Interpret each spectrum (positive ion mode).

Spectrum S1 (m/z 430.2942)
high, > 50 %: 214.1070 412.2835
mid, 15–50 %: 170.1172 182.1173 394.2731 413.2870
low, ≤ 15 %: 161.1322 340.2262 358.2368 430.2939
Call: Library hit: CCC(C)c1c(O)c(C(=O)C2C3C(C)CC(C)CC3C=CC2C2(C)OC2C)c(O)n1C; C26H39NO4; [M+H]+. tR 7.8 min.
Fragment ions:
- 161.1322: C12H17+
- 170.1172: C9H16NO2+ from *c1c(O)c(C(C)CC)n(C)c1O
- 182.1173: C10H16NO2+
- 214.1070: C10H16NO4+
- 340.2262: C22H30NO2+ (loss of C4H10O2)
- 358.2368: C22H32NO3+ from *C1C=CC2CC(C)CC(C)C2C1C(=O)c1c(O)c(C(C)CC)n(C)c1O
- 394.2731: C26H36NO2+ (loss of 2 H2O)
- 412.2835: C26H38NO3+ (loss of H2O)
- 430.2939: C26H40NO4+ precursor

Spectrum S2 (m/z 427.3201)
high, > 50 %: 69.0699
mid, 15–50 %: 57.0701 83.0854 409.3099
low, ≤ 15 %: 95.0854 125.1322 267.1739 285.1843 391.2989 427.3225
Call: Ion formula C28H43O3+; adduct and structure open. tR 7.7 min.
Fragment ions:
- 57.0701: C4H9+
- 69.0699: C5H9+
- 83.0854: C6H11+
- 95.0854: C7H11+
- 125.1322: C9H17+
- 267.1739: C19H23O+
- 285.1843: C19H25O2+
- 391.2989: C28H39O+ (loss of 2 H2O)
- 409.3099: C28H41O2+ (loss of H2O)
- 427.3225: C28H43O3+ precursor

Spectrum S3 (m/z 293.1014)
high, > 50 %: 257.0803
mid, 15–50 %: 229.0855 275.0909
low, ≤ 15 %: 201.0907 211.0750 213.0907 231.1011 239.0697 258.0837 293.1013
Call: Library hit: Altenuene; C15H16O6; [M+H]+; COc1cc(O)c2c(c1)C1=CC(O)C(O)CC1(C)OC2=O. tR 7.7 min.
Fragment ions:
- 201.0907: C13H13O2+ (loss of C2H4O4)
- 211.0750: C14H11O2+ (loss of CH6O4)
- 213.0907: C14H13O2+ (loss of CH4O4)
- 229.0855: C14H13O3+ (loss of CH2O2 + H2O)
- 231.1011: C14H15O3+ (loss of CH2O3)
- 239.0697: C15H11O3+ (loss of 3 H2O)
- 257.0803: C15H13O4+ (loss of 2 H2O)
- 275.0909: C15H15O5+ (loss of H2O)
- 293.1013: C15H17O6+ precursor

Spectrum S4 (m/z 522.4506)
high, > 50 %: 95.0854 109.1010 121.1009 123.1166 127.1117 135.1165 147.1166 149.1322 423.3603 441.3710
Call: Tentative composition C32H60NO4+. tR 7.8 min.
Fragment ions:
- 95.0854: C7H11+
- 109.1010: C8H13+
- 121.1009: C9H13+
- 123.1166: C9H15+
- 127.1117: C8H15O+
- 135.1165: C10H15+
- 147.1166: C11H15+
- 149.1322: C11H17+
- 423.3603: C30H47O+ (loss of C2H13NO3)
- 441.3710: C30H49O2+ (loss of C2H11NO2)

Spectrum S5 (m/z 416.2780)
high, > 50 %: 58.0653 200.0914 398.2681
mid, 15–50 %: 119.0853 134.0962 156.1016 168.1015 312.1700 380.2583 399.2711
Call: Likely formula C25H37NO4 ([M+H]+, ion C25H38NO4+). tR 7.7 min.
Candidates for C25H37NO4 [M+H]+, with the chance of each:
- CC1CC(C)C2C(C=CC(C3(C)OC3C)C2C(=O)C2=C(O)C(C(C)C)N(C)C2=O)C1, p=0.27
- not listed, p=0.73
Fragment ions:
- 58.0653: C3H8N+
- 119.0853: C9H11+
- 134.0962: C9H12N+
- 156.1016: C8H14NO2+
- 168.1015: C9H14NO2+
- 200.0914: C9H14NO4+
- 380.2583: C25H34NO2+ (loss of 2 H2O)
- 398.2681: C25H36NO3+ (loss of H2O)

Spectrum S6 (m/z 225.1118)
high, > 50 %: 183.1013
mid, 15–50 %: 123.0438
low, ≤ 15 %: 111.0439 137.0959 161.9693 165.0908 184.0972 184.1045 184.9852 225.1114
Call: Likely formula C12H16O4 ([M+H]+, ion C12H17O4+). tR 7.8 min.
Fragment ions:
- 111.0439: C6H7O2+
- 123.0438: C7H7O2+
- 137.0959: C9H13O+ (loss of C3H4O3)
- 165.0908: C10H13O2+ (loss of C2H4O2)
- 183.1013: C10H15O3+ (loss of C2H2O)
- 225.1114: C12H17O4+ precursor

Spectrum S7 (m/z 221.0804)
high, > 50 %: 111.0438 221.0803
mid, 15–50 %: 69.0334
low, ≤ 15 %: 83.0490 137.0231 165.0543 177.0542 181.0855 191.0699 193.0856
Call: Ion formula C12H13O4+; adduct and structure open. tR 7.7 min.
Fragment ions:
- 69.0334: C4H5O+
- 83.0490: C5H7O+
- 111.0438: C6H7O2+
- 137.0231: C7H5O3+ (loss of C5H8O)
- 165.0543: C9H9O3+ (loss of C3H4O)
- 177.0542: C10H9O3+ (loss of C2H4O)
- 191.0699: C11H11O3+ (loss of CH2O)
- 193.0856: C11H13O3+ (loss of CO)
- 221.0803: C12H13O4+ precursor

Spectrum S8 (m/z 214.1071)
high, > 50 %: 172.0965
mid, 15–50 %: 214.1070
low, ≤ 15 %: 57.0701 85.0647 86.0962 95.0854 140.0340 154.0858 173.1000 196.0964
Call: Ion formula C10H16NO4+; adduct and structure open. tR 7.8 min.
Fragment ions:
- 57.0701: C4H9+
- 85.0647: C5H9O+
- 86.0962: C5H12N+
- 140.0340: C6H6NO3+ (loss of C4H10O)
- 172.0965: C8H14NO3+ (loss of C2H2O)
- 196.0964: C10H14NO3+ (loss of H2O)
- 214.1070: C10H16NO4+ precursor

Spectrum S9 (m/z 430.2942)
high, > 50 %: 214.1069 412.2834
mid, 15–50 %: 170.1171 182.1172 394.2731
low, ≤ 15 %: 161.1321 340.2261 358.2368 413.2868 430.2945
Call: Level 2: C26H39NO4 | [M+H]+ | CCC(C)c1c(O)c(C(=O)C2C3C(C)CC(C)CC3C=CC2C2(C)OC2C)c(O)n1C. tR 7.6 min.
Fragment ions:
- 161.1321: C12H17+
- 170.1171: C9H16NO2+ from *c1c(O)c(C(C)CC)n(C)c1O
- 182.1172: C10H16NO2+
- 214.1069: C10H16NO4+
- 340.2261: C22H30NO2+ (loss of C4H10O2)
- 358.2368: C22H32NO3+ from *C1C=CC2CC(C)CC(C)C2C1C(=O)c1c(O)c(C(C)CC)n(C)c1O
- 394.2731: C26H36NO2+ (loss of 2 H2O)
- 412.2834: C26H38NO3+ (loss of H2O)
- 430.2945: C26H40NO4+ precursor

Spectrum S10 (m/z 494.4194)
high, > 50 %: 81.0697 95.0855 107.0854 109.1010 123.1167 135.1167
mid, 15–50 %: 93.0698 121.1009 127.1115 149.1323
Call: Ion formula C30H56NO4+; adduct and structure open. tR 7.8 min.
Fragment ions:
- 81.0697: C6H9+
- 93.0698: C7H9+
- 95.0855: C7H11+
- 107.0854: C8H11+
- 109.1010: C8H13+
- 121.1009: C9H13+
- 123.1167: C9H15+
- 127.1115: C8H15O+
- 135.1167: C10H15+
- 149.1323: C11H17+

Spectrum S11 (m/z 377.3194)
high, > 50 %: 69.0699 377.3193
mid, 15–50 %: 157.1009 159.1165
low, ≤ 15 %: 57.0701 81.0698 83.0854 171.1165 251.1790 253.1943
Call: Ion formula C28H41+; adduct and structure open. tR 7.8 min.
Candidates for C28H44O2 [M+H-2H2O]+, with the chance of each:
- CC1=C(C=CC2=CCCC3(C)C2CCC3C(C)C=CC(C)C(C)C)CC(O)CC1O, p=0.06
- CC(C)C(C)C=CC(C)C1CCC2C3=C(CCC21C)C1(C)CCC(O)CC1(O)C=C3 (in silico), p=0.05
- not listed, p=0.89
Fragment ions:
- 57.0701: C4H9+
- 69.0699: C5H9+
- 81.0698: C6H9+
- 83.0854: C6H11+
- 157.1009: C12H13+
- 159.1165: C12H15+
- 171.1165: C13H15+
- 251.1790: C19H23+
- 253.1943: C19H25+
- 377.3193: C28H41+ precursor

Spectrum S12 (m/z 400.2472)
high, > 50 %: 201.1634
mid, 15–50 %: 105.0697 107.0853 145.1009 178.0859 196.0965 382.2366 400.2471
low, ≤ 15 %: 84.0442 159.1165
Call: Neutral formula C24H33NO4 ([M+H]+); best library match Altersetin, SMILES CC=CC=CC1C=CC2CC(C)CCC2C1(C)C(O)=C1C(=O)C(C(C)O)N=C1O. The isomer CC=CC=CC1C=CC2CC(C)CCC2C1(C)C(=O)c1c(O)[nH]c(C(C)O)c1O fits about as well. tR 7.6 min.
Fragment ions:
- 84.0442: C4H6NO+
- 105.0697: C8H9+
- 107.0853: C8H11+
- 145.1009: C11H13+
- 159.1165: C12H15+
- 178.0859: C10H12NO2+
- 196.0965: C10H14NO3+
- 201.1634: C15H21+
- 382.2366: C24H32NO3+ (loss of H2O)
- 400.2471: C24H34NO4+ precursor

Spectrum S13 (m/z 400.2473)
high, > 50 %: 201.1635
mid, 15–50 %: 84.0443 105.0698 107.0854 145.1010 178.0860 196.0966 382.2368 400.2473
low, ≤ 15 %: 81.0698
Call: [M+H]+, C24H33NO4, OC1=NC(C(C)O)C(=O)C1=C(O)C1(C)C(C=CC=CC)C=CC2CC(C)CCC21, Altersetin [level 2] The spectrum does not separate it from CC=CC=CC1C=CC2CC(C)CCC2C1(C)C(=O)c1c(O)[nH]c(C(C)O)c1O. tR 7.8 min.
Fragment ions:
- 81.0698: C6H9+
- 84.0443: C4H6NO+
- 105.0698: C8H9+
- 107.0854: C8H11+
- 145.1010: C11H13+
- 178.0860: C10H12NO2+
- 196.0966: C10H14NO3+
- 201.1635: C15H21+
- 382.2368: C24H32NO3+ (loss of H2O)
- 400.2473: C24H34NO4+ precursor

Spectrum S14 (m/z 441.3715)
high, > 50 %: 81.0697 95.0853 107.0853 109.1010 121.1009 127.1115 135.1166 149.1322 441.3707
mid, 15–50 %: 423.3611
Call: Ion formula C30H49O2+; adduct and structure open. tR 7.7 min.
Fragment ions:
- 81.0697: C6H9+
- 95.0853: C7H11+
- 107.0853: C8H11+
- 109.1010: C8H13+
- 121.1009: C9H13+
- 127.1115: C8H15O+
- 135.1166: C10H15+
- 149.1322: C11H17+
- 423.3611: C30H47O+ (loss of H2O)
- 441.3707: C30H49O2+ precursor

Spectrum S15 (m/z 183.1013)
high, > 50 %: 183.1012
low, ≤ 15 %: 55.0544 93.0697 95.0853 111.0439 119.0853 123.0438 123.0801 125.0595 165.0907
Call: Ion formula C10H15O3+; adduct and structure open. tR 7.7 min.
Fragment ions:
- 55.0544: C4H7+
- 93.0697: C7H9+ (loss of C3H6O3)
- 95.0853: C7H11+ (loss of C3H4O3)
- 111.0439: C6H7O2+ (loss of C4H8O)
- 119.0853: C9H11+ (loss of CH2O2 + H2O)
- 123.0438: C7H7O2+ (loss of C3H8O)
- 123.0801: C8H11O+ (loss of C2H4O2)
- 125.0595: C7H9O2+ (loss of C3H6O)
- 165.0907: C10H13O2+ (loss of H2O)
- 183.1012: C10H15O3+ precursor

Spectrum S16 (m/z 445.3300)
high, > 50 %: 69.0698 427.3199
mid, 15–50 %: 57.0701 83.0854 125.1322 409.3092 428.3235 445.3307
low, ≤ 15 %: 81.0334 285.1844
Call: Ion formula C28H45O4+; adduct and structure open. tR 7.7 min.
Fragment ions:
- 57.0701: C4H9+
- 69.0698: C5H9+
- 81.0334: C5H5O+
- 83.0854: C6H11+
- 125.1322: C9H17+
- 285.1844: C19H25O2+
- 409.3092: C28H41O2+ (loss of 2 H2O)
- 427.3199: C28H43O3+ (loss of H2O)
- 445.3307: C28H45O4+ precursor

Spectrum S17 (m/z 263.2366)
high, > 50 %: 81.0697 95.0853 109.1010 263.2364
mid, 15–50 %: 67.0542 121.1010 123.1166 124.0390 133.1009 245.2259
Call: Ion formula C18H31O+; adduct and structure open. Class: Fatty Acyls. tR 7.7 min.
Fragment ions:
- 67.0542: C5H7+
- 81.0697: C6H9+
- 95.0853: C7H11+
- 109.1010: C8H13+
- 121.1010: C9H13+
- 123.1166: C9H15+
- 133.1009: C10H13+
- 245.2259: C18H29+ (loss of H2O)
- 263.2364: C18H31O+ precursor

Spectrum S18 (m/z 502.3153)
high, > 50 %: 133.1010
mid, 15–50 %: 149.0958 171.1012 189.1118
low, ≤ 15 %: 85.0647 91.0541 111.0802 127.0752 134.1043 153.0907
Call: Level 3: C29H40O6 | [M+NH4]+ | CCCc1ccc(C2OC(C(O)CO)C3OC(c4ccc(CCC)cc4)OC(CCC)C3O2)cc1 or isomer. tR 7.8 min.
Fragment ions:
- 85.0647: C5H9O+
- 91.0541: C7H7+
- 133.1010: C10H13+
- 149.0958: C10H13O+
- 153.0907: C9H13O2+
- 171.1012: C9H15O3+
- 189.1118: C9H17O4+

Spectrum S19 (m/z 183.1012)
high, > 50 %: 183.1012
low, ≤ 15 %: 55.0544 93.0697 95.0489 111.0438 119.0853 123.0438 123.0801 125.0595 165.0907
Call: Ion formula C10H15O3+; adduct and structure open. tR 7.9 min.
Fragment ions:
- 55.0544: C4H7+
- 93.0697: C7H9+ (loss of C3H6O3)
- 95.0489: C6H7O+ (loss of C4H8O2)
- 111.0438: C6H7O2+ (loss of C4H8O)
- 119.0853: C9H11+ (loss of CH2O2 + H2O)
- 123.0438: C7H7O2+ (loss of C3H8O)
- 123.0801: C8H11O+ (loss of C2H4O2)
- 125.0595: C7H9O2+ (loss of C3H6O)
- 165.0907: C10H13O2+ (loss of H2O)
- 183.1012: C10H15O3+ precursor

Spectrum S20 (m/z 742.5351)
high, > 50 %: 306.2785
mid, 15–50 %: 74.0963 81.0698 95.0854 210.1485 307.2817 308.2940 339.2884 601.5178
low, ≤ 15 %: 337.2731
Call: phosphatidylethanolamine; PE 36:3; C41H76NO8P; [M+H]+. tR 7.8 min.
Fragment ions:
- 74.0963: C4H12N+
- 81.0698: C6H9+
- 95.0854: C7H11+
- 210.1485: C12H20NO2+
- 306.2785: C20H36NO+
- 308.2940: C20H38NO+
- 337.2731: C21H37O3+
- 339.2884: C21H39O3+
- 601.5178: C39H69O4+

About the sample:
Organism: Alternaria
MS platform: Q Exactive
Preparation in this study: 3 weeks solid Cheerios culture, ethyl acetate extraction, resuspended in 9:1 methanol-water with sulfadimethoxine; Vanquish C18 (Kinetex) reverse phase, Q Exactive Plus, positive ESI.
Material: fungal culture extract
Time: 3 weeks
Extract: ethyl acetate
Method: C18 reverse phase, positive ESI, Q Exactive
Project: Chemical and Genetic Fungal Diversity
